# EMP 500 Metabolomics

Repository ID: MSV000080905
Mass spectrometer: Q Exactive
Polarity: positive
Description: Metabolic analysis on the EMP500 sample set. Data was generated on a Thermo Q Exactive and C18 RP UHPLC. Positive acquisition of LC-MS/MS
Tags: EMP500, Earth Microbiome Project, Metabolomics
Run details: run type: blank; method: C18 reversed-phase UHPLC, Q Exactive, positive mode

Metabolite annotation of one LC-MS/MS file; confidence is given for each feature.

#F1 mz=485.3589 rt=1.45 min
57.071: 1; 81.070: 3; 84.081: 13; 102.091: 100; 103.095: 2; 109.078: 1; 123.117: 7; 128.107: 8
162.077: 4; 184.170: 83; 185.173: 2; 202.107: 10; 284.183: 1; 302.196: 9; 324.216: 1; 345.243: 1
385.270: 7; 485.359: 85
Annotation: C26H49N2O6+; most likely C26H48N2O6 as [M+H]+. No structure assigned. Class: Piperidines.
Peak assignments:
84.081: C5H10N+
102.091: C5H12NO+
123.117: C9H15+
128.107: C7H14NO+
184.170: C11H22NO+
202.107: C9H16NO4+
302.196: C15H28NO5+ (C11H21NO lost)
385.270: C20H37N2O5+ (C6H12O lost)
485.359: precursor
Ranked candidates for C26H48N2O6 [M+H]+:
CC1(C)CC(OC(=O)CCC(=O)OC2CC(C)(C)N(CCO)C(C)(C)C2)CC(C)(C)N1CCO (0.49)
CCON1C(C)(C)CC(OC(=O)CCC(=O)OC2CC(C)(C)N(OCC)C(C)(C)C2)CC1(C)C (0.05)
something else (0.46)

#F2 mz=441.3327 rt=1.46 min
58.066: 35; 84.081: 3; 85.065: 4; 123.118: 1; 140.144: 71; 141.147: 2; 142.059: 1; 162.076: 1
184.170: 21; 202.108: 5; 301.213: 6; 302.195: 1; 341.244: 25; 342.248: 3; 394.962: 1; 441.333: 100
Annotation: C24H45N2O5+; most likely C24H44N2O5 as [M+H]+. No structure assigned.
Peak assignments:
58.066: C3H8N+
85.065: C5H9O+
140.144: C9H18N+
184.170: C11H22NO+
202.108: C9H16NO4+
301.213: C15H29N2O4+ (C9H16O lost)
341.244: C18H33N2O4+ (C6H12O lost)
441.333: precursor

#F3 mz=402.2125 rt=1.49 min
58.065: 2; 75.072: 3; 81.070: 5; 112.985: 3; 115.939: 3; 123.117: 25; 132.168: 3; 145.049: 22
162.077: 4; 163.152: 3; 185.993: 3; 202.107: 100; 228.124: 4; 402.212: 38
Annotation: C19H32NO8+; most likely C19H31NO8 as [M+H]+. No structure assigned. Class: Carboxylic acids and derivatives.
Peak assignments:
81.070: C6H9+
123.117: C9H15+
145.049: C6H9O4+
202.107: C9H16NO4+
402.212: precursor
Ranked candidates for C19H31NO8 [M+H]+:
CC1(C)CC(OC(=O)CCC(=O)O)CC(C)(C)N1CCOC(=O)CCC(=O)O (in silico) (0.22)
something else (0.78)

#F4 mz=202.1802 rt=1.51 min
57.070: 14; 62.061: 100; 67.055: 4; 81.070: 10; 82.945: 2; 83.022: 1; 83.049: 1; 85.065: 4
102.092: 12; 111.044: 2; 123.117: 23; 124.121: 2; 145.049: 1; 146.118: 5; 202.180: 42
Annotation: C11H23NO2, [M+H]+: 4-Hydroxy-1-(2-hydroxyethyl)-2,2,6,6-tetramethylpiperidine or an isomer (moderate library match). CC1(C)CC(O)CC(C)(C)N1CCO.
Peak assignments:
57.070: C4H9+ (C7H15NO2 lost)
62.061: C2H8NO+ (C9H16O lost)
67.055: C5H7+ (C6H17NO2 lost)
81.070: C6H9+ (C5H15NO2 lost)
85.065: C5H9O+ (C6H15NO lost)
102.092: C5H12NO+ (C6H12O lost)
123.117: C9H15+ (C2H9NO2 lost)
146.118: C7H16NO2+ (C4H8 lost)
202.180: precursor

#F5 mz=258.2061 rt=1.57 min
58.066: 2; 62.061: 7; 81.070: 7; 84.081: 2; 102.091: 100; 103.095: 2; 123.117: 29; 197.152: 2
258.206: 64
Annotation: C14H28NO3+; most likely C14H27NO3 as [M+H]+. No structure assigned.
Peak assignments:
62.061: C2H8NO+ (C12H20O2 lost)
81.070: C6H9+ (C8H19NO3 lost)
102.091: C5H12NO+ (C9H16O2 lost)
123.117: C9H15+ (C5H13NO3 lost)
258.206: precursor
Ranked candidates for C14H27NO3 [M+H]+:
CCC(=O)OC1CC(C)(C)N(CCO)C(C)(C)C1 (in silico) (0.06)
CCOC(=O)C1CC(C)(C)N(CCO)C(C)(C)C1 (0.06)
something else (0.88)

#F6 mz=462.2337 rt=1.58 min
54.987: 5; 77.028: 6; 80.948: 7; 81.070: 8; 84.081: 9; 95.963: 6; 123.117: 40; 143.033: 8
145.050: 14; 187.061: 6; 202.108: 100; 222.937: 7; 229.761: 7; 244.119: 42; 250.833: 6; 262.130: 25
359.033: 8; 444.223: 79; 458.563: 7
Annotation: Composition C21H36NO10+; not identified further.
Peak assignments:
81.070: C6H9+
84.081: C5H10N+
123.117: C9H15+
143.033: C6H7O4+
145.050: C6H9O4+
187.061: C8H11O5+
202.108: C9H16NO4+
244.119: C11H18NO5+
262.130: C11H20NO6+
444.223: C21H34NO9+ (H2O lost)

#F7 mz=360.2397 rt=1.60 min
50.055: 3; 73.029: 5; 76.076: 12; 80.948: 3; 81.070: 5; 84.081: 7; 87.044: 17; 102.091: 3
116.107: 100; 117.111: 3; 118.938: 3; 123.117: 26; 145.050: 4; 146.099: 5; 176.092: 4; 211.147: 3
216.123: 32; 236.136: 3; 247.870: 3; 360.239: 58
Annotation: C18H34NO6+; most likely C18H33NO6 as [M+H]+. No structure assigned.
Peak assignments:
73.029: C3H5O2+
76.076: C3H10NO+
81.070: C6H9+
84.081: C5H10N+
87.044: C4H7O2+
116.107: C6H14NO+
123.117: C9H15+
216.123: C10H18NO4+ (C8H16O2 lost)
360.239: precursor

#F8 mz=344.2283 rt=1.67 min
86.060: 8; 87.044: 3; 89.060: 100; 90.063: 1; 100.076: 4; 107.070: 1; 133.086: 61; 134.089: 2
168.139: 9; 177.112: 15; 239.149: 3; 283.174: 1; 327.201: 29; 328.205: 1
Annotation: [M+NH4]+ of C14H30O8: heptaethylene glycol, OCCOCCOCCOCCOCCOCCOCCO. Class: Organooxygen compounds.
Peak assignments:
89.060: C4H9O2+ (piece *CCOCCO)
133.086: C6H13O3+ (piece *CCOCCOCCO)
168.139: C10H18NO+ (C4H16O7 lost)
177.112: C8H17O4+ (piece *CCOCCOCCOCCO)
327.201: C14H31O8+ (NH3 lost)
Ranked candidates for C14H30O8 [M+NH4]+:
heptaethylene glycol, OCCOCCOCCOCCOCCOCCOCCO (0.96)
something else (0.04)

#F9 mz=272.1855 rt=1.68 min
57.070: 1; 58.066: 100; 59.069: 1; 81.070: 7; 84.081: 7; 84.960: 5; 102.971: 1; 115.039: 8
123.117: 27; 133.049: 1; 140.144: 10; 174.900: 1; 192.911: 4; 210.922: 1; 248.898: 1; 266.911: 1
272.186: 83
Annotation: C14H26NO4+; most likely C14H25NO4 as [M+H]+. No structure assigned. Class: Fatty Acyls.
Peak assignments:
58.066: C3H8N+
81.070: C6H9+ (C8H17NO4 lost)
84.081: C5H10N+ (C9H16O4 lost)
115.039: C5H7O3+ (C9H19NO lost)
123.117: C9H15+ (C5H11NO4 lost)
140.144: C9H18N+ (C5H8O4 lost)
272.186: precursor
Ranked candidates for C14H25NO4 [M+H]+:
COC(=O)CCC(=O)OC1CC(C)(C)NC(C)(C)C1 (0.25)
CC1(C)CC(OC(=O)CCCC(=O)O)CC(C)(C)N1 (0.23)
CC(CC(=O)OC1CC(C)(C)NC(C)(C)C1)C(=O)O (0.04)
something else (0.48)

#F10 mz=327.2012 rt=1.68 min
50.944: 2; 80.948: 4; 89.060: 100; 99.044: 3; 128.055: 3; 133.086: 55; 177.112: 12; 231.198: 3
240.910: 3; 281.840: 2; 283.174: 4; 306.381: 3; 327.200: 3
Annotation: [M+H]+ of C14H30O8: heptaethylene glycol, OCCOCCOCCOCCOCCOCCOCCO. Class: Organooxygen compounds.
Peak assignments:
89.060: C4H9O2+ (piece *CCOCCO)
133.086: C6H13O3+ (piece *CCOCCOCCO)
177.112: C8H17O4+ (piece *CCOCCOCCOCCO)
283.174: C12H27O7+ (C2H4O lost)
327.200: precursor
Ranked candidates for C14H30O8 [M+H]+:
heptaethylene glycol, OCCOCCOCCOCCOCCOCCOCCO (0.97)
something else (0.03)

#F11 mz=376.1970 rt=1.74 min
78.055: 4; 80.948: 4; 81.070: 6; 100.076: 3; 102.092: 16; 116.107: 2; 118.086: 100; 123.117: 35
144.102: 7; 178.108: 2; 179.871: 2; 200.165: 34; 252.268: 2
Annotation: Composition C17H30NO8+; not identified further.
Peak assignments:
81.070: C6H9+
102.092: C5H12NO+
118.086: C5H12NO2+
123.117: C9H15+
144.102: C7H14NO2+
200.165: C11H22NO2+ (C6H8O6 lost)

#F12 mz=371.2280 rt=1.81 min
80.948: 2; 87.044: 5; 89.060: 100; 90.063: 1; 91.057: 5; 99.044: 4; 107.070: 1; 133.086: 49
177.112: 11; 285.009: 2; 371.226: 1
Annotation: [M+H]+ of C16H34O9: Octaethylene glycol, OCCOCCOCCOCCOCCOCCOCCOCCO. Class: Organooxygen compounds.
Peak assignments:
87.044: C4H7O2+
89.060: C4H9O2+ (piece *CCOCCO)
99.044: C5H7O2+
133.086: C6H13O3+ (piece *CCOCCOCCO)
177.112: C8H17O4+ (piece *CCOCCOCCOCCO)
371.226: precursor
Ranked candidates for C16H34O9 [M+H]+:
Octaethylene glycol, OCCOCCOCCOCCOCCOCCOCCOCCO (0.92)
something else (0.08)

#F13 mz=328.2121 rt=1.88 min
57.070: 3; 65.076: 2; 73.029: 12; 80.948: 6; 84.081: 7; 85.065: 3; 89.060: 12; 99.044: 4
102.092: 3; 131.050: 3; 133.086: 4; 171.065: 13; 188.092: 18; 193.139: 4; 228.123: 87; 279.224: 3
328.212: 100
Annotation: Best ion formula, uncertain: C17H30NO5+.
Peak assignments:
73.029: C3H5O2+
84.081: C5H10N+
99.044: C5H7O2+
171.065: C8H11O4+ (C9H19NO lost)
188.092: C8H14NO4+ (C9H16O lost)
228.123: C11H18NO4+ (C6H12O lost)
328.212: precursor

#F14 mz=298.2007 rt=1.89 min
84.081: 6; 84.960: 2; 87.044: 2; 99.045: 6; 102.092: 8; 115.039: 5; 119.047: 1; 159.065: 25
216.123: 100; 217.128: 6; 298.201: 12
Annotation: Composition C16H28NO4+; not identified further.
Peak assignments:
84.081: C5H10N+
99.045: C5H7O2+ (C11H21NO2 lost)
102.092: C5H12NO+ (C11H16O3 lost)
115.039: C5H7O3+ (C11H21NO lost)
159.065: C7H11O4+ (C9H17N lost)
216.123: C10H18NO4+ (C6H10 lost)
298.201: precursor

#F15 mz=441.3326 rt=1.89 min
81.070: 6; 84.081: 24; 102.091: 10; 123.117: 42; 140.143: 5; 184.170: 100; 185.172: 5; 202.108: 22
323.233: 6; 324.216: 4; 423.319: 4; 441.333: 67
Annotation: C24H45N2O5+; most likely C24H44N2O5 as [M+H]+. No structure assigned.
Peak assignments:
81.070: C6H9+
84.081: C5H10N+
102.091: C5H12NO+
123.117: C9H15+
140.143: C9H18N+
184.170: C11H22NO+
202.108: C9H16NO4+
323.233: C18H31N2O3+ (C6H14O2 lost)
324.216: C18H30NO4+ (C6H15NO lost)
441.333: precursor

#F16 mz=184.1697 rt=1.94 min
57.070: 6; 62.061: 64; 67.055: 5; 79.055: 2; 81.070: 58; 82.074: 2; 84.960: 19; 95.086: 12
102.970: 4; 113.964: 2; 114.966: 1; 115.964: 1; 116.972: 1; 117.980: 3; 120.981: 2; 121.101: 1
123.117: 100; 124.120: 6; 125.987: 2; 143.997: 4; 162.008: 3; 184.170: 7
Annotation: Composition C11H22NO+; not identified further.
Peak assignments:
57.070: C4H9+ (C7H13NO lost)
62.061: C2H8NO+ (C9H14 lost)
67.055: C5H7+ (C6H15NO lost)
81.070: C6H9+ (C5H13NO lost)
95.086: C7H11+ (C4H11NO lost)
123.117: C9H15+ (C2H7NO lost)
184.170: precursor

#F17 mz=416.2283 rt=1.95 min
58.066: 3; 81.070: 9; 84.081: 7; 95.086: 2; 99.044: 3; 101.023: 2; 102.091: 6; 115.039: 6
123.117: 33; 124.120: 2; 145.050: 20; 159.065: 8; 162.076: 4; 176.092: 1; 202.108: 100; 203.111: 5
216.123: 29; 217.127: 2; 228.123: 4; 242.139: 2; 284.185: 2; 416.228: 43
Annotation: C20H34NO8+; most likely C20H33NO8 as [M+H]+. No structure assigned.
Peak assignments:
81.070: C6H9+
84.081: C5H10N+
102.091: C5H12NO+
115.039: C5H7O3+
123.117: C9H15+
145.050: C6H9O4+
159.065: C7H11O4+
162.076: C6H12NO4+
202.108: C9H16NO4+
216.123: C10H18NO4+
416.228: precursor

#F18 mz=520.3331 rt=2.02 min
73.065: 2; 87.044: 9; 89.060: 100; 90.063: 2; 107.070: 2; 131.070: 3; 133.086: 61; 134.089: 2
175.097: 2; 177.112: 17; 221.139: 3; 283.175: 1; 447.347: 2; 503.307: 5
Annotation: C22H46O12, seen as [M+NH4]+. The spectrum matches undecaethylene glycol, C(COCCOCCO)OCCOCCOCCOCCOCCOCCOCCOCCO (MSI level 2). A positional isomer or stereoisomer could give the same spectrum. Class: Organic oxygen compounds > Organooxygen compounds.
Peak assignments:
73.065: C4H9O+
87.044: C4H7O2+
89.060: C4H9O2+ (piece *CCOCCO)
131.070: C6H11O3+
133.086: C6H13O3+ (piece *CCOCCOCCO)
175.097: C8H15O4+
177.112: C8H17O4+ (piece *CCOCCOCCOCCO)
221.139: C10H21O5+ (piece *CCOCCOCCOCCOCCO)
503.307: C22H47O12+ (NH3 lost)

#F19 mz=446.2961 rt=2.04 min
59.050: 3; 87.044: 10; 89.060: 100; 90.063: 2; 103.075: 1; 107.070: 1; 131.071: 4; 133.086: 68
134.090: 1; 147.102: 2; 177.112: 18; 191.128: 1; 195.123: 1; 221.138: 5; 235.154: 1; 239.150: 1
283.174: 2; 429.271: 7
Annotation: C19H44NO10+; most likely C19H40O10 as [M+NH4]+. No structure assigned. Class: Organooxygen compounds.
Peak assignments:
87.044: C4H7O2+
89.060: C4H9O2+
133.086: C6H13O3+
177.112: C8H17O4+
221.138: C10H21O5+
429.271: C19H41O10+ (NH3 lost)
Ranked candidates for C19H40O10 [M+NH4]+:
CC(O)COCCOCCOCCOCCOCCOCCOCCOCCO (0.27)
CC(CO)OCCOCCOCCOCCOCCOCCOCCOCCO (in silico) (0.09)
nonaethylene glycol monomethyl ether, COCCOCCOCCOCCOCCOCCOCCOCCOCCO (0.07)
OCCCOCCOCCOCCOCCOCCOCCOCCOCCO (in silico) (0.04)
something else (0.53)

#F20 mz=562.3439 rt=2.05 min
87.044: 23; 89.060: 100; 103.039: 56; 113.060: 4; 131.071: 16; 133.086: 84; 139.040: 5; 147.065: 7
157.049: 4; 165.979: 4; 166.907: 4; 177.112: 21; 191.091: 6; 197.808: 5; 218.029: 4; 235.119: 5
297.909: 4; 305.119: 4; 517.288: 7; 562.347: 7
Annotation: C24H52NO13+; most likely C24H48O13 as [M+NH4]+. No structure assigned. Class: Carboxylic acids and derivatives.
Peak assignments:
87.044: C4H7O2+
89.060: C4H9O2+
103.039: C4H7O3+
113.060: C6H9O2+
131.071: C6H11O3+
133.086: C6H13O3+
139.040: C7H7O3+
147.065: C6H11O4+
157.049: C7H9O4+
177.112: C8H17O4+
191.091: C8H15O5+
517.288: C22H45O13+ (C2H7N lost)
562.347: precursor
Ranked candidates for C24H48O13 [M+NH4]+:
CCOC(=O)COCCOCCOCCOCCOCCOCCOCCOCCOCCOCCO (in silico) (0.19)
COC(=O)CCOCCOCCOCCOCCOCCOCCOCCOCCOCCOCCO (0.03)
something else (0.78)

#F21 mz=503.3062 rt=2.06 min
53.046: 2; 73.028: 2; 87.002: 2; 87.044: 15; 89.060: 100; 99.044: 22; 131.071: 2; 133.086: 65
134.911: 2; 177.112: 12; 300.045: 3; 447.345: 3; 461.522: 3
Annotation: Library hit: undecaethylene glycol; C22H46O12; [M+H]+; OCCOCCOCCOCCOCCOCCOCCOCCOCCOCCOCCO. Compound class: Organic oxygen compounds / Organooxygen compounds.
Peak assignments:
87.044: C4H7O2+
89.060: C4H9O2+ (piece *CCOCCO)
131.071: C6H11O3+
133.086: C6H13O3+ (piece *CCOCCOCCO)
177.112: C8H17O4+ (piece *CCOCCOCCOCCO)

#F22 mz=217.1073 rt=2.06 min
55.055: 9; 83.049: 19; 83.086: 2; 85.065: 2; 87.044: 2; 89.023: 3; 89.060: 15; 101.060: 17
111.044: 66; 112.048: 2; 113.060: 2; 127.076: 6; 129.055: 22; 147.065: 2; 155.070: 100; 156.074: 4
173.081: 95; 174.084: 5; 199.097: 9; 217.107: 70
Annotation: Composition C10H17O5+; not identified further.
Peak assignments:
55.055: C4H7+ (C6H10O5 lost)
83.049: C5H7O+ (C5H10O4 lost)
89.060: C4H9O2+ (C6H8O3 lost)
101.060: C5H9O2+ (C5H8O3 lost)
111.044: C6H7O2+ (C4H10O3 lost)
127.076: C7H11O2+ (C3H6O3 lost)
129.055: C6H9O3+ (C4H8O2 lost)
155.070: C8H11O3+ (C2H6O2 lost)
173.081: C8H13O4+ (C2H4O lost)
199.097: C10H15O4+ (H2O lost)
217.107: precursor

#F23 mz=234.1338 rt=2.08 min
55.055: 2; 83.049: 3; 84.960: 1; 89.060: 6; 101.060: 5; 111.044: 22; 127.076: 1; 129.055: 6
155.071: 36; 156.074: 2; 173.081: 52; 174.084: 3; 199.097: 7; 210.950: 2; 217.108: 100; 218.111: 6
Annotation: Composition C10H20NO5+; not identified further.
Peak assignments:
89.060: C4H9O2+ (C6H11NO3 lost)
101.060: C5H9O2+ (C5H11NO3 lost)
111.044: C6H7O2+ (C4H13NO3 lost)
129.055: C6H9O3+ (C4H11NO2 lost)
155.071: C8H11O3+ (C2H9NO2 lost)
173.081: C8H13O4+ (C2H7NO lost)
199.097: C10H15O4+ (H2O + NH3 lost)
217.108: C10H17O5+ (NH3 lost)

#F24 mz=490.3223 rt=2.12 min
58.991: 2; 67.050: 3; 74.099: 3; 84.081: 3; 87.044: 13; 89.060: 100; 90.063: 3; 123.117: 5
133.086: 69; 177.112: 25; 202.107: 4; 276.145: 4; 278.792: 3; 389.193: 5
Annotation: C21H48NO11+; most likely C21H44O11 as [M+NH4]+. No structure assigned. Class: Organooxygen compounds.
Peak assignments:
87.044: C4H7O2+
89.060: C4H9O2+
123.117: C9H15+
133.086: C6H13O3+
177.112: C8H17O4+
Ranked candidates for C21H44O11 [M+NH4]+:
COCCOCCOCCOCCOCCOCCOCCOCCOCCOCCO (0.30)
OCCOCCOCCOCCOCCCOCCOCCOCCOCCOCCO (in silico) (0.03)
CC(O)COCCOCCOCCOCCOCCOCCOCCOCCOCCO (0.03)
something else (0.64)

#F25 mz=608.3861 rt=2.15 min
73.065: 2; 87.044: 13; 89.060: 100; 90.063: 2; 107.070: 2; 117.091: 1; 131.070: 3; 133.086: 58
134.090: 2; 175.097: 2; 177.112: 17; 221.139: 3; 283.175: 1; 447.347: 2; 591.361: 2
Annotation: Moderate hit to HO-PEG13-OH, OCCOCCOCCOCCOCCOCCOCCOCCOCCOCCOCCOCCOCCO; C26H54O14 as [M+NH4]+. The formula is firmer than the structure.
Peak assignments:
73.065: C4H9O+
87.044: C4H7O2+
89.060: C4H9O2+
117.091: C6H13O2+
133.086: C6H13O3+
177.112: C8H17O4+
221.139: C10H21O5+
